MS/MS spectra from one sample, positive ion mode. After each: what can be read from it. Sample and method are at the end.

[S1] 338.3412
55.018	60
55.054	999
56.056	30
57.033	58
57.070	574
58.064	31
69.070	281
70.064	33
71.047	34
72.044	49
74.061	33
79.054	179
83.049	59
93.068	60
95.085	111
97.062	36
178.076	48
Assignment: Composition C22H44NO+; not identified further. tR 527 s.
Annotated peaks: 55.018: C3H3O+; 55.054: C4H7+; 57.033: C3H5O+; 57.070: C4H9+; 69.070: C5H9+; 72.044: C3H6NO+; 79.054: C6H7+; 83.049: C5H7O+; 95.085: C7H11+

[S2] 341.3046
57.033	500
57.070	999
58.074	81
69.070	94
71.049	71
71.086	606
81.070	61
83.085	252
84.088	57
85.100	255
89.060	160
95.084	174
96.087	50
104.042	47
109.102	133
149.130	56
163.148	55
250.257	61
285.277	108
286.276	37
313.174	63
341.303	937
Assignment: Composition C21H41O3+; not identified further. Class: Glycerolipids. tR 460 s.
Annotated peaks: 57.033: C3H5O+; 57.070: C4H9+; 69.070: C5H9+; 71.049: C4H7O+; 71.086: C5H11+; 81.070: C6H9+; 83.085: C6H11+; 85.100: C6H13+; 109.102: C8H13+; 163.148: C12H19+; 285.277: C18H37O2+; 341.303: C21H41O3+ precursor

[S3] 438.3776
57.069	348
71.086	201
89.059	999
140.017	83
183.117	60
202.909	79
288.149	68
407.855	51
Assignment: Likely formula C23H48O6 ([M+NH4]+, ion C23H52NO6+). Class: Organooxygen compounds. tR 321 s.
Candidates for C23H48O6 [M+NH4]+, with the chance of each: 2-[2-[2-[2-(2-tridecoxyethoxy)ethoxy]ethoxy]ethoxy]ethanol, CCCCCCCCCCCCCOCCOCCOCCOCCOCCO 28%; other 72%
Annotated peaks: 57.069: C4H9+; 71.086: C5H11+

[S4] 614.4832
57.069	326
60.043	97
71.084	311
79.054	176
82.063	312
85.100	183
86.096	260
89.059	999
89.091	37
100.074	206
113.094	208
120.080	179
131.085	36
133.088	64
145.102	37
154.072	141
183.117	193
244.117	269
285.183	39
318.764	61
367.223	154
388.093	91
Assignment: Composition C31H68NO10+; not identified further. tR 322 s.
Annotated peaks: 57.069: C4H9+; 79.054: C6H7+; 89.059: C4H9O2+; 183.117: C14H15+; 244.117: C11H18NO5+

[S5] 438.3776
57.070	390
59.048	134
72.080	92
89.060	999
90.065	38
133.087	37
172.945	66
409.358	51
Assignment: Likely formula C23H48O6 ([M+NH4]+, ion C23H52NO6+). Class: Organooxygen compounds. tR 322 s.
Candidates for C23H48O6 [M+NH4]+, with the chance of each: 2-[2-[2-[2-(2-tridecoxyethoxy)ethoxy]ethoxy]ethoxy]ethanol, CCCCCCCCCCCCCOCCOCCOCCOCCOCCO 28%; other 72%
Annotated peaks: 57.070: C4H9+; 59.048: C3H7O+

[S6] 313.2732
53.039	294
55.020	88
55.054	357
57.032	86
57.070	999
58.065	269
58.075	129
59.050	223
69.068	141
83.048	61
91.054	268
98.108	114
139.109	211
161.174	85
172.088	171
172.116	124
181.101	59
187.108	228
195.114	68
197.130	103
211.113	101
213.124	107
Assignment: Composition C19H37O3+; not identified further. tR 373 s.
Annotated peaks: 53.039: C4H5+; 55.054: C4H7+; 57.070: C4H9+; 59.050: C3H7O+; 91.054: C7H7+

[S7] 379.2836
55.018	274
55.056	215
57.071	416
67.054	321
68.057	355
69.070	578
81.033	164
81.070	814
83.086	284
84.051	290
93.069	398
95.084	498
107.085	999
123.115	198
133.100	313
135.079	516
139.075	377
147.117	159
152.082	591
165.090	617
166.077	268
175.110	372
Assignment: Composition C23H39O4+; not identified further. tR 327 s.
Annotated peaks: 55.018: C3H3O+; 57.071: C4H9+; 67.054: C5H7+; 69.070: C5H9+; 81.033: C5H5O+; 81.070: C6H9+; 83.086: C6H11+; 93.069: C7H9+; 107.085: C8H11+; 139.075: C8H11O2+; 147.117: C11H15+; 152.082: C9H12O2+•; 165.090: C10H13O2+; 166.077: C13H10+•

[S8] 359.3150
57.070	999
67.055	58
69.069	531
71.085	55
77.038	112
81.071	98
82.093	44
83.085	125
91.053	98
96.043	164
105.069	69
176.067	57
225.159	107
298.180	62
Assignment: Composition C21H43O4+; not identified further. tR 462 s.
Annotated peaks: 57.070: C4H9+; 67.055: C5H7+; 71.085: C5H11+; 77.038: C6H5+; 81.071: C6H9+; 83.085: C6H11+; 105.069: C8H9+

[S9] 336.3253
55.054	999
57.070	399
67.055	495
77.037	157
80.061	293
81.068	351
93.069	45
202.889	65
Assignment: Composition C22H42NO+; not identified further. tR 296 s.
Annotated peaks: 55.054: C4H7+; 57.070: C4H9+; 67.055: C5H7+; 93.069: C7H9+

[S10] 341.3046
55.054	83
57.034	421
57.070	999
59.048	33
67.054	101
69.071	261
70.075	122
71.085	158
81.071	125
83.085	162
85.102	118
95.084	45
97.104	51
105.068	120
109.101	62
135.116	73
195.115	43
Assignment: Composition C21H41O3+; not identified further. tR 453 s.
Annotated peaks: 55.054: C4H7+; 57.034: C3H5O+; 57.070: C4H9+; 67.054: C5H7+; 69.071: C5H9+; 71.085: C5H11+; 81.071: C6H9+; 83.085: C6H11+; 85.102: C6H13+; 109.101: C8H13+; 135.116: C10H15+

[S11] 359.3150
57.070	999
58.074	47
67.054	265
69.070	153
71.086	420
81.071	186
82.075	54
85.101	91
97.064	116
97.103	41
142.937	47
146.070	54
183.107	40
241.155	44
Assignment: [M+H]+ of C21H42O4. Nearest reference: MG 18:0; the fit is partial. The spectrum gives chain length, not branching or attachment site. Belongs to monoacylglycerol. tR 461 s.
Annotated peaks: 57.070: C4H9+; 67.054: C5H7+; 69.070: C5H9+; 71.086: C5H11+; 81.071: C6H9+; 85.101: C6H13+

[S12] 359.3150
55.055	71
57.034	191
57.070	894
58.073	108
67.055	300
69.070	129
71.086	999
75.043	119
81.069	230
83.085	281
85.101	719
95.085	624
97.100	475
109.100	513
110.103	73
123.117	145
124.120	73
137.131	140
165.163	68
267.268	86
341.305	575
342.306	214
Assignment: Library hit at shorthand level: MG 18:0 | C21H42O4 | [M+H]+. tR 455 s.
Annotated peaks: 55.055: C4H7+; 57.034: C3H5O+; 57.070: C4H9+; 67.055: C5H7+; 69.070: C5H9+; 71.086: C5H11+; 81.069: C6H9+; 83.085: C6H11+; 85.101: C6H13+; 95.085: C7H11+; 97.100: C7H13+; 109.100: C8H13+; 123.117: C9H15+; 267.268: C18H35O+; 341.305: C21H41O3+

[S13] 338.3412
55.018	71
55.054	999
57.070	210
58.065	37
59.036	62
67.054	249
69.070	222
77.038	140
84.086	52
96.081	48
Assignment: Composition C22H44NO+; not identified further. Class: Fatty Acyls. tR 522 s.
Annotated peaks: 55.018: C3H3O+; 55.054: C4H7+; 57.070: C4H9+; 67.054: C5H7+; 69.070: C5H9+; 77.038: C6H5+; 96.081: C6H10N+

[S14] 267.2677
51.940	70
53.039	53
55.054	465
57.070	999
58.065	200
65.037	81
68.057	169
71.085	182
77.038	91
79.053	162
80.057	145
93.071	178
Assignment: Composition C18H35O+; not identified further. tR 457 s.
Annotated peaks: 53.039: C4H5+; 55.054: C4H7+; 57.070: C4H9+; 71.085: C5H11+

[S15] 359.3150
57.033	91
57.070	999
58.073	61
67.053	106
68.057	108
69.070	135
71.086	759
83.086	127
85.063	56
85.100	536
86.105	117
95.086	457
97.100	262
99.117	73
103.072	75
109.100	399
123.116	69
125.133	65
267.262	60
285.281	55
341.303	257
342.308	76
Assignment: MG 18:0, C21H42O4, [M+H]+ (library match). tR 458 s.
Annotated peaks: 57.033: C3H5O+; 57.070: C4H9+; 67.053: C5H7+; 69.070: C5H9+; 71.086: C5H11+; 83.086: C6H11+; 85.100: C6H13+; 95.086: C7H11+; 97.100: C7H13+; 99.117: C7H15+; 109.100: C8H13+; 123.116: C9H15+; 341.303: C21H41O3+

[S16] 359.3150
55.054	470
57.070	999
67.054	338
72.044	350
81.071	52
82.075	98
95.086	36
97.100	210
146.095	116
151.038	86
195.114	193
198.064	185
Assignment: Composition C21H43O4+; not identified further. tR 462 s.
Annotated peaks: 55.054: C4H7+; 57.070: C4H9+; 67.054: C5H7+; 97.100: C7H13+

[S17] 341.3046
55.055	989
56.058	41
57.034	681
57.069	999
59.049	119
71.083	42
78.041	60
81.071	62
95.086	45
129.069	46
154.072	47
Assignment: Composition C21H41O3+; not identified further. tR 458 s.
Annotated peaks: 55.055: C4H7+; 57.034: C3H5O+; 57.069: C4H9+; 59.049: C3H7O+; 95.086: C7H11+

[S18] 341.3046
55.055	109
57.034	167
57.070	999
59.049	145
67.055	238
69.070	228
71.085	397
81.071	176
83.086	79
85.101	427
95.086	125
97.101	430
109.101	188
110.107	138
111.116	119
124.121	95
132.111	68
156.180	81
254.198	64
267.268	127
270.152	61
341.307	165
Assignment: Composition C21H41O3+; not identified further. Class: Glycerolipids. tR 462 s.
Annotated peaks: 55.055: C4H7+; 57.034: C3H5O+; 57.070: C4H9+; 59.049: C3H7O+; 67.055: C5H7+; 69.070: C5H9+; 71.085: C5H11+; 81.071: C6H9+; 83.086: C6H11+; 85.101: C6H13+; 95.086: C7H11+; 97.101: C7H13+; 109.101: C8H13+; 111.116: C8H15+; 267.268: C18H35O+; 341.307: C21H41O3+ precursor

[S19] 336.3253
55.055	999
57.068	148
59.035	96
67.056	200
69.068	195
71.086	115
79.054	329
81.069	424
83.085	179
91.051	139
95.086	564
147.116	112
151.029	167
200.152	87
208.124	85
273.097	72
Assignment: Composition C22H42NO+; not identified further. tR 317 s.
Annotated peaks: 55.055: C4H7+; 71.086: C5H11+; 79.054: C6H7+; 81.069: C6H9+; 83.085: C6H11+; 95.086: C7H11+; 147.116: C11H15+

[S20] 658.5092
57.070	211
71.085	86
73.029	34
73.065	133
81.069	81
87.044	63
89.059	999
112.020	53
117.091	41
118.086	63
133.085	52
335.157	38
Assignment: Likely formula C33H68O11 ([M+NH4]+, ion C33H72NO11+). tR 310 s.
Candidates for C33H68O11 [M+NH4]+, with the chance of each: C13-Alcohol-10-ethoxylate, CCCCCCCCCCCCCOCCOCCOCCOCCOCCOCCOCCOCCOCCOCCO 52%; CC(C)CCCCCCCCCCOCCOCCOCCOCCOCCOCCOCCOCCOCCOCCO 5%; other 43%
Annotated peaks: 57.070: C4H9+; 71.085: C5H11+; 73.065: C4H9O+; 87.044: C4H7O2+; 89.059: C4H9O2+; 117.091: C6H13O2+; 133.085: C6H13O3+

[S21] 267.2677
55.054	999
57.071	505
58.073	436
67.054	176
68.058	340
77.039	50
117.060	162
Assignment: Composition C18H35O+; not identified further. tR 459 s.
Annotated peaks: 55.054: C4H7+; 57.071: C4H9+; 67.054: C5H7+

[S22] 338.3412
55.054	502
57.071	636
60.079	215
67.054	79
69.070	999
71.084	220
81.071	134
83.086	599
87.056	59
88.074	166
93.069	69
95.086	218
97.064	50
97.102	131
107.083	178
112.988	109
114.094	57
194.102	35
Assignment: Composition C22H44NO+; not identified further. tR 522 s.
Annotated peaks: 55.054: C4H7+; 57.071: C4H9+; 67.054: C5H7+; 69.070: C5H9+; 81.071: C6H9+; 83.086: C6H11+; 95.086: C7H11+

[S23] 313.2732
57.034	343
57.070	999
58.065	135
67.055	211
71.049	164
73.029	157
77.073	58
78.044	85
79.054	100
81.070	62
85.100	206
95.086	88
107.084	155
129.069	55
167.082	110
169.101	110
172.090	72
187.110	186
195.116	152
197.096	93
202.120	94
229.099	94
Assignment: Composition C19H37O3+; not identified further. tR 372 s.
Annotated peaks: 57.034: C3H5O+; 57.070: C4H9+; 67.055: C5H7+; 71.049: C4H7O+; 73.029: C3H5O2+; 79.054: C6H7+; 81.070: C6H9+; 95.086: C7H11+

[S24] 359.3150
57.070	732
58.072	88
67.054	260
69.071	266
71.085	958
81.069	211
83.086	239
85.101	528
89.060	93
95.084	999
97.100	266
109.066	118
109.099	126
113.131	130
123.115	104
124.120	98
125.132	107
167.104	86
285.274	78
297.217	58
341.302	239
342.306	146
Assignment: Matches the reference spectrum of MG 18:0: C21H42O4, ion [M+H]+. tR 463 s.
Annotated peaks: 57.070: C4H9+; 67.054: C5H7+; 69.071: C5H9+; 71.085: C5H11+; 83.086: C6H11+; 85.101: C6H13+

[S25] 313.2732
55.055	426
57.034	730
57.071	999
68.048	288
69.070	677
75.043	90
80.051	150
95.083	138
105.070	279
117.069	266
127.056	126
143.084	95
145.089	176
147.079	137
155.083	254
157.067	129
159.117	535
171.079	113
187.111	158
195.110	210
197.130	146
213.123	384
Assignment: Composition C19H37O3+; not identified further. tR 370 s.
Annotated peaks: 55.055: C4H7+; 57.034: C3H5O+; 57.071: C4H9+; 69.070: C5H9+; 75.043: C3H7O2+; 105.070: C8H9+; 159.117: C12H15+

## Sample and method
Source: Tunicata
MS platform: 6545 Q-TOF LC/MS
Study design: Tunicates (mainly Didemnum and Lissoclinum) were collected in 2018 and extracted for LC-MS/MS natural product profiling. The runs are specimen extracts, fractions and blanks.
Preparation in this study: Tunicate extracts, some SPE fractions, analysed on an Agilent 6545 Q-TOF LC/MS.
Method: Agilent 6545 Q-TOF LC/MS
Material: tunicate
Dataset: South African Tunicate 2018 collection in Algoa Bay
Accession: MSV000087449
